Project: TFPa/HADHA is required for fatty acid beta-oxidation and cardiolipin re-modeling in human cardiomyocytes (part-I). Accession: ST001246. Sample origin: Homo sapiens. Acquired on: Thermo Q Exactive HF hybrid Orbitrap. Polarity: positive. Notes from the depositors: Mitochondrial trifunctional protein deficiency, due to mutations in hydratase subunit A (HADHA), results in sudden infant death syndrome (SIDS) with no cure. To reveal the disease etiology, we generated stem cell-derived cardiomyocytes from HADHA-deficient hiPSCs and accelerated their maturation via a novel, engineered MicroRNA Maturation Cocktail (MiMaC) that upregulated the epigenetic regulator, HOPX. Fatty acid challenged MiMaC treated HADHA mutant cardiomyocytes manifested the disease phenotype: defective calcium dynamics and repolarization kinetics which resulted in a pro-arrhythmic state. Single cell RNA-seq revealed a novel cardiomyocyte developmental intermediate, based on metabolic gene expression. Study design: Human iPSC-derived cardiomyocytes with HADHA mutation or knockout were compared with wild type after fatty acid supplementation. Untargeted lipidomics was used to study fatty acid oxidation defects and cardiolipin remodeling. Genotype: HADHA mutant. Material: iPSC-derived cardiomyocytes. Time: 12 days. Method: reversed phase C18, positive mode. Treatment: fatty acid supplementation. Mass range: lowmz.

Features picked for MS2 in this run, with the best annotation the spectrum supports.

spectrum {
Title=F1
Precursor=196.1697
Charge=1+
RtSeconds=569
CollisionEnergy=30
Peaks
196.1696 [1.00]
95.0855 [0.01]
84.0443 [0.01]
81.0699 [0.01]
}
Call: Ion formula C12H22NO+; adduct and structure open.
Annotated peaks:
- m/z 196.1696 C12H22NO+ (precursor)
- m/z 95.0855 C7H11+
- m/z 84.0443 C4H6NO+
- m/z 81.0699 C6H9+

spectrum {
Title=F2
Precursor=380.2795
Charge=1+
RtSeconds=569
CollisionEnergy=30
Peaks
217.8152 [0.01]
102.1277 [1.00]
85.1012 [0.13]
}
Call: Ion formula C22H38NO4+; adduct and structure open.
Annotated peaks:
- m/z 102.1277 C6H16N+
- m/z 85.1012 C6H13+

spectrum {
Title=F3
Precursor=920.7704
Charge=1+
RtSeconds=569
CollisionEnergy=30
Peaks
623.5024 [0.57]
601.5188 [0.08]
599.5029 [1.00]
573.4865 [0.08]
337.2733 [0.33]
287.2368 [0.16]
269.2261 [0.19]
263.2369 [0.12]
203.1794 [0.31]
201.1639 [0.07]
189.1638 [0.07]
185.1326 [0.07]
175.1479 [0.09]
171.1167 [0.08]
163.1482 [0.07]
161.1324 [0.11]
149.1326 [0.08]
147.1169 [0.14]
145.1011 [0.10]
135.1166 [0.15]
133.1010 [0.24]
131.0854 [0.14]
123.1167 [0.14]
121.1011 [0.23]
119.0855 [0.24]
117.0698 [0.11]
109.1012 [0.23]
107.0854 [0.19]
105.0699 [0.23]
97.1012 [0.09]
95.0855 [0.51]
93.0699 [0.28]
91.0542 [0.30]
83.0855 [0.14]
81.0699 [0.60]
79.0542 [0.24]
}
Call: triacylglycerol; TG 56:8; C59H98O6; [M+NH4]+.
Annotated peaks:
- m/z 623.5024 C41H67O4+
- m/z 601.5188 C39H69O4+
- m/z 599.5029 C39H67O4+
- m/z 573.4865 C37H65O4+
- m/z 337.2733 C21H37O3+
- m/z 287.2368 C20H31O+
- m/z 269.2261 C20H29+
- m/z 263.2369 C18H31O+
- m/z 203.1794 C15H23+
- m/z 201.1639 C15H21+
- m/z 189.1638 C14H21+
- m/z 185.1326 C14H17+
- m/z 175.1479 C13H19+
- m/z 171.1167 C13H15+
- m/z 163.1482 C12H19+
- m/z 161.1324 C12H17+
- m/z 149.1326 C11H17+
- m/z 147.1169 C11H15+
- m/z 145.1011 C11H13+
- m/z 135.1166 C10H15+
- m/z 133.1010 C10H13+
- m/z 131.0854 C10H11+
- m/z 123.1167 C9H15+
- m/z 121.1011 C9H13+
- m/z 119.0855 C9H11+
- m/z 117.0698 C9H9+
- m/z 109.1012 C8H13+
- m/z 107.0854 C8H11+
- m/z 105.0699 C8H9+
- m/z 97.1012 C7H13+
- m/z 95.0855 C7H11+
- m/z 93.0699 C7H9+
- m/z 91.0542 C7H7+
- m/z 83.0855 C6H11+
- m/z 81.0699 C6H9+
- m/z 79.0542 C6H7+

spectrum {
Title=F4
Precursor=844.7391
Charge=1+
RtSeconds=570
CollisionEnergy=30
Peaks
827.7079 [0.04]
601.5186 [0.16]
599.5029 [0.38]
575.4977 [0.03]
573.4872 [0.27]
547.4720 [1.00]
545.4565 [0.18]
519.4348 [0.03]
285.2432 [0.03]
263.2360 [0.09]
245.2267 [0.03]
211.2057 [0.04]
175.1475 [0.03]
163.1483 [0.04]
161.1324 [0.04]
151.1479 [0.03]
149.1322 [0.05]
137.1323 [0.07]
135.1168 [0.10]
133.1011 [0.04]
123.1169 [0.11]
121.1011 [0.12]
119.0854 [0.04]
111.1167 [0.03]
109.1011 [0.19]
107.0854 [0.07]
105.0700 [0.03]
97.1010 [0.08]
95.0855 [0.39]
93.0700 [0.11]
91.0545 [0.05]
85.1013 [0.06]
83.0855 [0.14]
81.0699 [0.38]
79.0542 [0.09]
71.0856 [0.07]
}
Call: Level 3: TG 50:4 | C53H94O6 | [M+NH4]+. Sum composition; the individual chains are not resolved.
Annotated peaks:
- m/z 601.5186 C39H69O4+
- m/z 599.5029 C39H67O4+
- m/z 573.4872 C37H65O4+
- m/z 547.4720 C35H63O4+
- m/z 545.4565 C35H61O4+
- m/z 263.2360 C18H31O+
- m/z 161.1324 C12H17+
- m/z 149.1322 C11H17+
- m/z 137.1323 C10H17+
- m/z 135.1168 C10H15+
- m/z 133.1011 C10H13+
- m/z 123.1169 C9H15+
- m/z 121.1011 C9H13+
- m/z 109.1011 C8H13+
- m/z 107.0854 C8H11+
- m/z 97.1010 C7H13+
- m/z 95.0855 C7H11+
- m/z 93.0700 C7H9+
- m/z 91.0545 C7H7+
- m/z 85.1013 C6H13+
- m/z 83.0855 C6H11+
- m/z 81.0699 C6H9+
- m/z 79.0542 C6H7+
- m/z 71.0856 C5H11+

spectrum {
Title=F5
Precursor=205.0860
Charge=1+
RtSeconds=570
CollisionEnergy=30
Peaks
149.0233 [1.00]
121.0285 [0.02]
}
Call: Ion formula C12H13O3+; adduct and structure open.
Annotated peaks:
- m/z 149.0233 C8H5O3+ loss of C4H8
